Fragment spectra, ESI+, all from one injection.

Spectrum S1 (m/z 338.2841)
134.0966 545 C9H12N+
267.1986 129 C19H25N+•
338.2847 999 C24H36N+ precursor
-> The ion is C24H36N+. Likely class: Benzene and substituted derivatives. Estimated probability 1.00. Eluted at 11.9 min.

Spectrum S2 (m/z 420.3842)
81.0696 181 C6H9+
93.0696 177 C7H9+
95.0853 105 C7H11+
107.0853 210 C8H11+
119.0852 128 C9H11+
121.1010 624 C9H13+
123.1168 119 C9H15+
133.1010 94 C10H13+
161.0960 132 C11H13O+
175.1482 424 C13H19+
179.1067 127 C11H15O2+
186.2217 999 C12H28N+
199.1482 236 C15H19+
217.1589 390 C15H21O+
235.1698 365 C15H23O2+
282.2435 122 C17H32NO2+
402.3746 119 C27H48NO+ (H2O lost)
420.3844 94 C27H50NO2+ precursor
-> The ion is C27H50NO2+. Estimated probability 0.96. Eluted at 11.9 min.

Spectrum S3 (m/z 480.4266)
69.0696 42 C5H9+
71.0853 142 C5H11+
83.0853 40
85.1009 101 C6H13+
87.0438 31
89.0594 999
97.1008 42 C7H13+
133.0857 477
151.0963 40
177.1121 81
195.1225 33
239.1492 257 C10H23O6+
463.3998 97 C26H55O6+ (NH3 lost)
-> Likely formula C26H54O6 ([M+NH4]+, ion C26H58NO6+). Likely class: Organooxygen compounds. Estimated probability 0.98. Eluted at 12.2 min.
Structure candidates for C26H54O6 [M+NH4]+, most likely first: 48% 2-[2-[2-[2-(2-hexadecoxyethoxy)ethoxy]ethoxy]ethoxy]ethanol, CCCCCCCCCCCCCCCCOCCOCCOCCOCCOCCO | 52% none of these

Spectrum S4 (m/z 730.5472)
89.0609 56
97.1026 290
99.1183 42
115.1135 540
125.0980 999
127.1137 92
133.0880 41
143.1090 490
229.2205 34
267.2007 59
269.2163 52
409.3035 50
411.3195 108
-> Unassigned. Eluted at 12.2 min.

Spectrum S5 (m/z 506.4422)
69.0698 189 C5H9+
70.0731 43
71.0854 54 C5H11+
81.0698 73 C6H9+
83.0854 161 C6H11+
84.0888 51
89.0596 999
90.0630 154
95.0855 90 C7H11+
97.1011 157 C7H13+
109.1010 54 C8H13+
111.1168 81 C8H15+
133.0860 437
134.0894 121
177.1128 72
239.1496 216 C10H23O6+
240.1532 116
490.4216 104
-> Likely formula C28H56O6 ([M+NH4]+, ion C28H60NO6+). Likely class: Organooxygen compounds. Estimated probability 0.94. Eluted at 12.2 min.
Structure candidates for C28H56O6 [M+NH4]+, most likely first: 49% CCCCCCCCC=CCCCCCCCCOCCOCCOCCOCCOCCO | 51% none of these

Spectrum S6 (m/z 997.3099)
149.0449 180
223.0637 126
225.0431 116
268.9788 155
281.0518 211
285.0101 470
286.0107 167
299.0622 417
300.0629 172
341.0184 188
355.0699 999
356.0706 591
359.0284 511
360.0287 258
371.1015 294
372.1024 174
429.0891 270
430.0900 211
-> No confident match or formula. Eluted at 12.3 min.

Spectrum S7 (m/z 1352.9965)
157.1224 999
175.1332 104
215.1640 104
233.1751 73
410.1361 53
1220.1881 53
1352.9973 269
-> Not annotated. Eluted at 12.9 min.

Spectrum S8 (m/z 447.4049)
69.0699 34
71.0854 463 C5H11+
75.0439 999 C3H7O2+
85.1012 34
87.0439 46 C4H7O2+
87.0803 78 C5H11O+
89.0598 34
93.0546 46 C3H9O3+
115.1116 234 C7H15O+
131.0701 84 C6H11O3+
131.1065 124 C7H15O2+
149.0809 183 C6H13O4+
205.1434 83 C10H21O4+
223.1545 340 C10H23O5+
-> Likely formula C26H54O5 ([M+H]+, ion C26H55O5+). Likely class: Glycerolipids. Estimated probability 0.98. Eluted at 12.9 min.

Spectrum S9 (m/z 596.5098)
83.0854 42 C6H11+
85.1011 99 C6H13+
87.0440 51 C4H7O2+
89.0596 999
97.1011 58 C7H13+
117.0910 43 C6H13O2+
133.0860 474
177.1125 121
327.2029 115 C14H31O8+
341.3429 50
579.4860 90 C32H67O8+ (NH3 lost)
-> Likely formula C32H66O8 ([M+NH4]+, ion C32H70NO8+). Likely class: Organooxygen compounds. Estimated probability 0.96. Eluted at 13.0 min.
Structure candidates for C32H66O8 [M+NH4]+, most likely first: 51% CCCCCCCCCCCCCCCCCCOCCOCCOCCOCCOCCOCCOCCO | 49% none of these

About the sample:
Organism: Burkholderia
MS platform: Orbitrap ID-X
This injection: medium: 2S4G; method: Orbitrap ID-X LC-MS/MS; extract: XAD resin
Dataset: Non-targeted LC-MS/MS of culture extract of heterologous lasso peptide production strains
